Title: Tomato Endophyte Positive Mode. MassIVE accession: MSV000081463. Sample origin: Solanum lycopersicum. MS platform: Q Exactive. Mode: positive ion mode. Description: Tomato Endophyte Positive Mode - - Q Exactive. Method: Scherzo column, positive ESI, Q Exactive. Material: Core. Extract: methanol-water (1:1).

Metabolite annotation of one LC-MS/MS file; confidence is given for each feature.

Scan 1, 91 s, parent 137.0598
**++++, over 60%** 91.0544 [C7H7+ (CH2O2 lost)] 137.0598 [C8H9O2+ precursor]
**+++, 25 to 60%** 119.0493 [C8H7O+ (H2O lost)]
**++, 5 to 25%** 109.0650 [C7H9O+ (CO lost)]
**+, up to 5%** 79.0546 81.0701 94.0402 110.0350
Result: The ion is C8H9O2+. (p = 1.00)

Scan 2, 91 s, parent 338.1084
**++++, over 60%** 97.0286 [C5H5O2+] 134.0602 [C8H8NO+] 162.0553 [C9H8NO2+] 240.0868 [C11H14NO5+ (CH6O5 lost)] 302.0868 [C12H16NO8+ (2 H2O lost)]
**+++, 25 to 60%** 81.0338 [C5H5O+] 84.0446 [C4H6NO+] 126.0551 [C6H8NO2+] 144.0658 [C6H10NO3+] 194.0815 [C10H12NO3+] 206.0452 [C10H8NO4+] 222.0766 [C11H12NO4+] 284.0761 [C12H14NO7+ (3 H2O lost)] 320.0977 [C12H18NO9+ (H2O lost)] 338.1082 [C12H20NO10+ precursor]
**++, 5 to 25%** 85.0287 [C4H5O2+] 96.0445 [C5H6NO+] 98.0602 [C5H8NO+] 102.0550 [C4H8NO2+] 106.0654 [C7H8N+] 111.0443 [C6H7O2+] 122.0605 [C7H8NO+] 128.0708 [C6H10NO2+] 136.0758 [C8H10NO+] 141.0183 [C6H5O4+] 156.0656 [C7H10NO3+] 162.0756 [C6H12NO4+] 178.0503 [C9H8NO3+] 180.0658 [C9H10NO3+] 186.0765 [C8H12NO4+] 224.0556 [C10H10NO5+] 238.0712 [C11H12NO5+] 256.0811 [C11H14NO6+ (CH6O4 lost)] 260.0765 [C10H14NO7+ (C2H6O3 lost)] 266.0658 [C12H12NO6+ (H8O4 lost)] 320.1343
Result: The ion is C12H20NO10+. (p = 0.99)

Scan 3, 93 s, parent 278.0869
**++++, over 60%** 212.0557 [C9H10NO5+ (CH6O3 lost)] 260.0767 [C10H14NO7+ (H2O lost)] 278.0868 [C10H16NO8+ precursor]
**+++, 25 to 60%** 88.0395 [C3H6NO2+] 97.0286 [C5H5O2+] 112.0395 [C5H6NO2+] 122.0602 [C7H8NO+] 127.0392 [C6H7O3+] 134.0450 [C4H8NO4+] 143.0580 146.0450 [C5H8NO4+] 154.0501 [C7H8NO3+] 166.0502 [C8H8NO3+] 194.0451 [C9H8NO4+ (CH8O4 lost)] 200.0556 [C8H10NO5+ (C2H6O3 lost)]
**++, 5 to 25%** 74.0240 [C2H4NO2+] 82.0290 [C4H4NO+] 84.0447 [C4H6NO+] 85.0286 [C4H5O2+] 86.0239 [C3H4NO2+] 87.0317 96.0445 [C5H6NO+] 98.0602 [C5H8NO+] 99.0442 [C5H7O2+] 100.0394 [C4H6NO2+] 116.0344 [C4H6NO3+] 124.0395 [C6H6NO2+] 128.0344 [C5H6NO3+] 140.0345 [C6H6NO3+] 152.0345 [C7H6NO3+] 161.0683 170.0448 [C7H8NO4+] 185.0687 [C8H11NO4+•] 214.0714 [C9H12NO5+ (CH2O2 + H2O lost)] 232.0820 [C9H14NO6+ (CH2O2 lost)] 242.0665 [C10H12NO6+ (2 H2O lost)]
Result: The ion is C10H16NO8+. (p = 0.98)

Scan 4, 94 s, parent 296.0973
**++++, over 60%** 212.0557 [C9H10NO5+ (CH8O4 lost)] 260.0766 [C10H14NO7+ (2 H2O lost)] 278.0870 [C10H16NO8+ (H2O lost)]
**+++, 25 to 60%** 88.0395 [C3H6NO2+] 97.0286 [C5H5O2+] 134.0450 [C4H8NO4+]
**++, 5 to 25%** 74.0240 [C2H4NO2+] 85.0286 [C4H5O2+] 96.0445 [C5H6NO+] 99.0442 [C5H7O2+] 100.0395 [C4H6NO2+] 101.0235 [C4H5O3+] 112.0395 [C5H6NO2+] 116.0345 [C4H6NO3+] 122.0602 [C7H8NO+] 127.0392 [C6H7O3+] 128.0344 [C5H6NO3+] 140.0343 [C6H6NO3+] 142.0501 [C6H8NO3+] 143.0579 146.0450 [C5H8NO4+] 152.0346 [C7H6NO3+] 154.0501 [C7H8NO3+] 160.0608 [C6H10NO4+] 161.0684 166.0502 [C8H8NO3+] 170.0452 [C7H8NO4+] 176.0556 [C6H10NO5+] 182.0452 [C8H8NO4+] 188.0558 [C7H10NO5+] 194.0450 [C9H8NO4+] 196.0608 [C9H10NO4+] 200.0555 [C8H10NO5+ (C2H8O4 lost)] 214.0713 [C9H12NO5+ (CH6O4 lost)] 232.0819 [C9H14NO6+ (CH2O2 + H2O lost)] 242.0663 [C10H12NO6+ (3 H2O lost)]
Result: Likely formula C10H17NO9 ([M+H]+, ion C10H18NO9+). Likely class: Carboxylic acids and derivatives. (p = 0.99).
Possible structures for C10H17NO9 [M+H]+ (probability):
  O=C(O)CC(NCC(=O)C(O)C(O)C(O)CO)C(=O)O 0.27
  O=C(O)CC(NCC1(O)OC(CO)C(O)C1O)C(=O)O 0.06
  not listed 0.67

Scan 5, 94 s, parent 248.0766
**++++, over 60%** 122.0602 [C7H8NO+] 166.0502 [C8H8NO3+ (CH6O4 lost)] 230.0663 [C9H12NO6+ (H2O lost)]
**+++, 25 to 60%** 87.0317 88.0395 [C3H6NO2+] 131.0578 142.0501 [C6H8NO3+] 148.0395 [C8H6NO2+] 168.0658 [C8H10NO3+ (CH4O4 lost)] 202.0712 [C8H12NO5+ (CH2O2 lost)] 212.0557 [C9H10NO5+ (2 H2O lost)] 248.0766 [C9H14NO7+ precursor]
**++, 5 to 25%** 79.0545 [C6H7+] 80.0497 [C5H6N+] 81.0338 [C5H5O+] 85.0286 [C4H5O2+] 87.0440 [C4H7O2+] 94.0653 [C6H8N+] 96.0445 [C5H6NO+] 97.0286 [C5H5O2+] 100.0394 [C4H6NO2+] 114.0551 [C5H8NO2+] 115.0392 [C5H7O3+] 116.0343 [C4H6NO3+] 120.0446 [C7H6NO+] 124.0394 [C6H6NO2+] 128.0344 [C5H6NO3+] 134.0448 [C4H8NO4+] 138.0552 [C7H8NO2+] 140.0343 [C6H6NO3+] 146.0450 [C5H8NO4+] 152.0345 [C7H6NO3+ (C2H8O4 lost)] 170.0449 [C7H8NO4+ (C2H6O3 lost)] 184.0606 [C8H10NO4+ (CH2O2 + H2O lost)] 188.0557 [C7H10NO5+ (C2H4O2 lost)] 194.0450 [C9H8NO4+ (3 H2O lost)]
Result: The ion is C9H14NO7+. (p = 1.00)

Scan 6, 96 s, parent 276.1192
**++++, over 60%** 84.0447 [C4H6NO+] 130.0501 [C5H8NO3+]
**+++, 25 to 60%** 147.0766 [C5H11N2O3+]
**++, 5 to 25%** 87.0317 95.0493 [C6H7O+] 101.0711 [C4H9N2O+] 102.0551 [C4H8NO2+] 111.0442 [C6H7O2+] 145.0735 168.0659 [C8H10NO3+] 194.0815 230.1028 240.0869 258.0973
**+, up to 5%** 85.0287 [C4H5O2+] 88.0395 98.0603 110.0602 114.0553 [C5H8NO2+] 122.0603 126.0552 138.0551 148.0608 148.0757 [C9H10NO+] 150.0550 160.0608 176.0709 195.0771 196.0612 212.0921 213.0875 222.0771 230.1392 241.0830 242.0664 259.0924
Result: The ion is C10H18N3O6+. Likely class: Carboxylic acids and derivatives. (p = 1.00)

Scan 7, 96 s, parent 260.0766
**++++, over 60%** 97.0286 [C5H5O2+] 112.0395 [C5H6NO2+] 212.0558 [C9H10NO5+ (CH4O2 lost)] 260.0764 [C10H14NO7+ precursor]
**+++, 25 to 60%** 122.0603 [C7H8NO+] 143.0580 154.0501 [C7H8NO3+] 166.0502 [C8H8NO3+ (C2H6O4 lost)] 194.0450 [C9H8NO4+ (CH6O3 lost)]
**++, 5 to 25%** 80.0498 [C5H6N+] 81.0338 [C5H5O+] 82.0290 [C4H4NO+] 84.0809 [C5H10N+] 88.0396 [C3H6NO2+] 95.0490 [C6H7O+] 96.0445 [C5H6NO+] 99.0441 [C5H7O2+] 101.0236 [C4H5O3+] 124.0394 [C6H6NO2+] 138.0551 [C7H8NO2+] 142.0502 [C6H8NO3+] 148.0399 [C8H6NO2+] 150.0550 [C8H8NO2+] 152.0345 [C7H6NO3+] 160.0603 [C6H10NO4+] 168.0660 [C8H10NO3+ (C2H4O4 lost)] 185.0687 [C8H11NO4+•] 196.0604 [C9H10NO4+ (CH2O2 + H2O lost)] 200.0559 [C8H10NO5+ (C2H4O2 lost)] 214.0715 [C9H12NO5+ (CH2O2 lost)] 242.0667 [C10H12NO6+ (H2O lost)]
**+, up to 5%** 84.0445 [C4H6NO+] 100.0393 [C4H6NO2+] 108.0444 [C6H6NO+] 117.0549 [C5H9O3+] 182.0449 [C8H8NO4+ (C2H6O3 lost)]
Result: The ion is C10H14NO7+. (p = 0.99)

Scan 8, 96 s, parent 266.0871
**++++, over 60%** 166.0502 [C8H8NO3+] 230.0664 [C9H12NO6+ (2 H2O lost)] 248.0768 [C9H14NO7+ (H2O lost)]
**+++, 25 to 60%** 122.0602 [C7H8NO+] 168.0659 [C8H10NO3+ (CH6O5 lost)] 212.0557 [C9H10NO5+ (3 H2O lost)]
**++, 5 to 25%** 74.0605 [C3H8NO+] 79.0546 [C6H7+] 81.0338 [C5H5O+] 85.0286 [C4H5O2+] 87.0317 88.0395 [C3H6NO2+] 94.0652 [C6H8N+] 96.0445 [C5H6NO+] 97.0285 [C5H5O2+] 100.0395 [C4H6NO2+] 102.0552 [C4H8NO2+] 115.0393 [C5H7O3+] 116.0344 [C4H6NO3+] 120.0447 [C7H6NO+] 124.0394 [C6H6NO2+] 128.0343 [C5H6NO3+] 131.0579 134.0449 [C4H8NO4+] 142.0502 [C6H8NO3+] 146.0449 [C5H8NO4+] 148.0395 [C8H6NO2+] 152.0343 [C7H6NO3+] 184.0607 [C8H10NO4+ (CH6O4 lost)] 188.0557 [C7H10NO5+ (C2H6O3 lost)] 194.0451 [C9H8NO4+ (H8O4 lost)] 202.0712 [C8H12NO5+ (CH2O2 + H2O lost)] 220.0819 [C8H14NO6+ (CH2O2 lost)] 248.1126
**+, up to 5%** 80.0497 [C5H6N+] 170.0447 [C7H8NO4+ (C2H8O4 lost)]
Result: Likely formula C9H15NO8 ([M+H]+, ion C9H16NO8+). (p = 0.99).
Possible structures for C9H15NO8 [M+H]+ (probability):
  O=C(O)CC(NCC(=O)C(O)C(O)CO)C(=O)O (in silico) 0.14
  O=C(O)CC(NCC1(O)OCC(O)C1O)C(=O)O (in silico) 0.03
  not listed 0.83

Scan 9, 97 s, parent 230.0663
**++++, over 60%** 122.0603 [C7H8NO+] 166.0503 [C8H8NO3+ (CH2O2 + H2O lost)]
**+++, 25 to 60%** 148.0396 [C8H6NO2+ (CH6O4 lost)] 212.0558 [C9H10NO5+ (H2O lost)] 230.0666 [C9H12NO6+ precursor]
**++, 5 to 25%** 70.0656 [C4H8N+] 79.0546 [C6H7+] 80.0498 [C5H6N+] 81.0338 [C5H5O+] 88.0394 [C3H6NO2+] 94.0653 [C6H8N+] 95.0492 [C6H7O+] 96.0445 [C5H6NO+] 97.0286 [C5H5O2+] 98.0601 [C5H8NO+] 108.0443 [C6H6NO+] 120.0447 [C7H6NO+] 124.0398 [C6H6NO2+] 138.0553 [C7H8NO2+ (C2H4O4 lost)] 140.0345 [C6H6NO3+ (C3H6O3 lost)] 142.0868 [C7H12NO2+ (C2O4 lost)] 152.0345 [C7H6NO3+ (C2H6O3 lost)] 168.0660 [C8H10NO3+ (CH2O3 lost)] 184.0608 [C8H10NO4+ (CH2O2 lost)] 194.0451 [C9H8NO4+ (2 H2O lost)]
**+, up to 5%** 82.0291 86.0603 110.0604 113.0476 114.0555 [C5H8NO2+] 125.0236 126.0189 132.9583 140.0702 [C7H10NO2+ (C2H2O4 lost)] 142.1232 155.9746
Result: The ion is C9H12NO6+. (p = 1.00)

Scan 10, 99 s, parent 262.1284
**++++, over 60%** 72.0812 [C4H10N+] 216.1235 [C10H18NO4+ (CH2O2 lost)] 244.1183 [C11H18NO5+ (H2O lost)] 262.1287 [C11H20NO6+ precursor]
**+++, 25 to 60%** 81.0338 [C5H5O+] 84.0810 [C5H10N+] 97.0286 [C5H5O2+] 118.0864 [C5H12NO2+] 180.0659 [C9H10NO3+ (C2H10O3 lost)] 198.1127 [C10H16NO3+ (CH2O2 + H2O lost)]
**++, 5 to 25%** 84.0446 [C4H6NO+] 85.0286 [C4H5O2+] 87.0317 96.0445 [C5H6NO+] 98.0602 [C5H8NO+] 102.0914 [C5H12NO+] 112.0395 [C5H6NO2+] 114.0553 [C5H8NO2+] 114.0915 [C6H12NO+] 127.0392 [C6H7O3+] 130.0502 [C5H8NO3+] 130.0865 [C6H12NO2+] 131.0579 134.0602 [C8H8NO+] 143.0578 145.0736 150.0916 [C9H12NO+] 152.0706 [C8H10NO2+] 161.0687 162.0552 [C9H8NO2+] 196.0971 [C10H14NO3+ (CH6O3 lost)] 198.0758 [C9H12NO4+ (C2H8O2 lost)] 216.0900 226.0716 234.1339 [C10H20NO5+ (CO lost)] 244.0816
Result: The ion is C11H20NO6+. Likely class: Carboxylic acids and derivatives. (p = 1.00).
Possible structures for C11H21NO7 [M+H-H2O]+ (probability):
  N-(1-Deoxy-1-fructosyl)valine, CC(C)C(NCC1(O)OC(CO)C(O)C1O)C(=O)O 0.15
  CC(C)C(NCC(=O)C(O)C(O)C(O)CO)C(=O)O 0.10
  N-(1-deoxy-fructopyranos-1-yl)-valine betaine, CC(C)C(NCC1(O)OCC(O)C(O)C1O)C(=O)O 0.04
  not listed 0.71

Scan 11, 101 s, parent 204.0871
**++++, over 60%** 114.0552 [C5H8NO2+ (C3H6O3 lost)] 158.0815 [C7H12NO3+ (CH2O2 lost)] 204.0870 [C8H14NO5+ precursor]
**+++, 25 to 60%** 70.0655 [C4H8N+] 103.0391 [C4H7O3+]
**++, 5 to 25%** 84.0447 [C4H6NO+] 85.0286 [C4H5O2+] 86.0603 [C4H8NO+] 98.0602 [C5H8NO+] 102.0551 [C4H8NO2+] 114.0915 [C6H12NO+ (C2H2O4 lost)] 126.0552 [C6H8NO2+ (C2H6O3 lost)] 144.0658 [C6H10NO3+ (C2H4O2 lost)] 186.1127
**+, up to 5%** 73.0289 84.0810 96.0446 [C5H6NO+] 97.0285 [C5H5O2+] 99.0441 100.0758 110.0602 112.0760 112.1122 116.9861 126.0917 129.1390 132.0656 138.0549 [C7H8NO2+ (CH6O3 lost)] 140.0711 140.1074 156.0660 158.0604 168.0656 176.0713 186.0554 186.0764
Result: The ion is C8H14NO5+. (p = 1.00)

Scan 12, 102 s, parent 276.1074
**++++, over 60%** 84.0447 [C4H6NO+] 130.0501 [C5H8NO3+] 194.0815 [C10H12NO3+ (CH6O4 lost)] 276.1094 [C11H18NO7+ precursor]
**+++, 25 to 60%** 85.0287 [C4H5O2+] 87.0317 95.0493 [C6H7O+] 97.0287 [C5H5O2+] 111.0442 [C6H7O2+] 145.0736 147.0767 230.1029 [C10H16NO5+ (CH2O2 lost)] 240.0870 [C11H14NO5+ (2 H2O lost)] 258.0610 258.0976 [C11H16NO6+ (H2O lost)]
**++, 5 to 25%** 81.0337 [C5H5O+] 88.0397 [C3H6NO2+] 96.0446 [C5H6NO+] 98.0603 [C5H8NO+] 102.0552 [C4H8NO2+] 114.0552 [C5H8NO2+] 126.0552 [C6H8NO2+] 134.0602 [C8H8NO+] 138.0550 [C7H8NO2+] 145.0501 [C6H9O4+] 148.0758 [C9H10NO+] 152.0714 [C8H10NO2+] 162.0555 [C9H8NO2+] 172.0609 [C7H10NO4+] 176.0347 [C9H6NO3+] 176.0711 [C10H10NO2+] 194.0452 [C9H8NO4+ (C2H10O3 lost)] 212.0923 [C10H14NO4+ (CH2O2 + H2O lost)] 228.0691 230.1373 240.0510
Result: Level 4: C11H18NO7+.

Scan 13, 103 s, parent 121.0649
**++++, over 60%** 121.0649 [C8H9O+ precursor]
**+++, 25 to 60%** 91.0544 [C7H7+ (CH2O lost)] 93.0700 [C7H9+ (CO lost)] 95.0493 [C6H7O+ (C2H2 lost)] 103.0544 [C8H7+ (H2O lost)]
**+, up to 5%** 77.0389 [C6H5+ (C2H4O lost)] 79.0545 81.0337 102.0465 105.0449
Result: The ion is C8H9O+. (p = 1.00)

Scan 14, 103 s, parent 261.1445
**++++, over 60%** 128.0708 [C6H10NO2+] 154.0865 [C8H12NO2+] 174.0764 [C7H12NO4+ (C4H9NO lost)]
**+++, 25 to 60%** 126.0915 [C7H12NO+] 200.0920 [C9H14NO4+ (C2H7NO lost)] 261.1447 [C11H21N2O5+ precursor]
**++, 5 to 25%** 84.0446 [C4H6NO+] 215.1396 [C10H19N2O3+ (CH2O2 lost)]
**+, up to 5%** 70.0292 70.0656 82.0654 84.0810 85.0286 87.0680 88.0759 98.0602 108.0809 [C7H10N+] 110.0602 112.0759 130.0500 [C5H8NO3+] 130.0865 [C6H12NO2+] 136.0758 156.0659 [C7H10NO3+] 172.0972 182.0815 197.1286 243.1342
Result: Likely formula C11H20N2O5 ([M+H]+, ion C11H21N2O5+). Likely class: Carboxylic acids and derivatives. (p = 0.93)

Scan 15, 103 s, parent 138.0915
**++++, over 60%** 121.0650 [C8H9O+ (NH3 lost)]
**++, 5 to 25%** 93.0701 [C7H9+ (CH3NO lost)] 103.0544 [C8H7+ (H2O + NH3 lost)]
**+, up to 5%** 91.0544 [C7H7+ (CH5NO lost)] 95.0493 96.0445 138.0912 [C8H12NO+ precursor]
Result: The ion is C8H12NO+. Likely class: Benzene and substituted derivatives. (p = 1.00)

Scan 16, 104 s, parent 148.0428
**++++, over 60%** 84.0447 [C4H6NO+ (CH4OS lost)]
**+++, 25 to 60%** 85.0109 [C4H5S+ (CH5NO2 lost)] 86.9901 [C3H3OS+ (C2H7NO lost)]
**++, 5 to 25%** 76.0219 [C2H6NS+ (C3H4O2 lost)] 102.0374 [C4H8NS+ (CH2O2 lost)] 102.0551 [C4H8NO2+ (CH2S lost)] 105.0007 [C3H5O2S+ (C2H5N lost)] 130.0501 131.0163 [C5H7O2S+ (NH3 lost)] 148.0428 [C5H10NO2S+ precursor]
**+, up to 5%** 84.0809 88.0396 89.0055 120.0810 130.0294
Result: The ion is C5H10NO2S+. Likely class: Carboxylic acids and derivatives. (p = 0.98)

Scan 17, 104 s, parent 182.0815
**++++, over 60%** 136.0760 [C8H10NO+ (CH2O2 lost)] 182.0815 [C9H12NO3+ precursor]
**+++, 25 to 60%** 91.0015 108.0810 [C7H10N+ (C2H2O3 lost)] 119.0494 [C8H7O+ (CH5NO2 lost)] 123.0442 [C7H7O2+ (C2H5NO lost)] 154.0865 [C8H12NO2+ (CO lost)]
**++, 5 to 25%** 84.0446 [C4H6NO+ (C5H6O2 lost)] 89.0059 90.0174 91.0544 [C7H7+ (C2H5NO3 lost)] 94.0654 [C6H8N+ (C3H4O3 lost)] 95.0495 [C6H7O+ (C3H5NO2 lost)] 118.0125 118.9966 136.0229 137.0071 147.0443 [C9H7O2+ (H2O + NH3 lost)] 164.0569 164.0707 [C9H10NO2+ (H2O lost)] 165.0013 165.0550 [C9H9O3+ (NH3 lost)]
**+, up to 5%** 76.0021 81.0337 81.0702 88.9859 98.0602 100.0396 [C4H6NO2+ (C5H6O lost)] 104.9807 109.0649 110.0600 122.0600 126.0916 [C7H12NO+ (C2O2 lost)] 140.0706 147.0705 165.0813
Result: The ion is C9H12NO3+. (p = 1.00).
Possible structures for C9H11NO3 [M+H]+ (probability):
  Tyrosine, NC(Cc1ccc(O)cc1)C(=O)O 0.28
  not listed 0.72

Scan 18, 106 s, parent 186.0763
**++++, over 60%** 94.0653 [C6H8N+ (C2H4O4 lost)] 98.0602 [C5H8NO+ (C3H4O3 lost)] 144.0657 [C6H10NO3+ (C2H2O lost)]
**+++, 25 to 60%** 84.0446 [C4H6NO+] 114.0551 [C5H8NO2+ (C3H4O2 lost)] 126.0551 [C6H8NO2+ (C2H4O2 lost)] 140.0707 [C7H10NO2+ (CH2O2 lost)] 186.0766 [C8H12NO4+ precursor]
**++, 5 to 25%** 70.0655 [C4H8N+] 71.0495 [C4H7O+] 82.0654 [C5H8N+] 84.0810 [C5H10N+] 85.0286 [C4H5O2+] 100.0395 [C4H6NO2+ (C4H6O2 lost)] 112.0759 [C6H10NO+ (C2H2O3 lost)] 122.0602 [C7H8NO+ (CH2O2 + H2O lost)] 126.0915 138.0552 [C7H8NO2+ (CH4O2 lost)] 140.1070 168.0657 [C8H10NO3+ (H2O lost)] 168.1022
**+, up to 5%** 86.0239 86.0602 87.0443 88.0396 88.0760 96.0445 [C5H6NO+ (C3H6O3 lost)] 96.0809 99.0078 102.0552 108.0811 110.0602 116.0709 [C5H10NO2+ (C3H2O2 lost)] 127.0389 158.0821 158.1178
Result: The ion is C8H12NO4+. (p = 1.00)
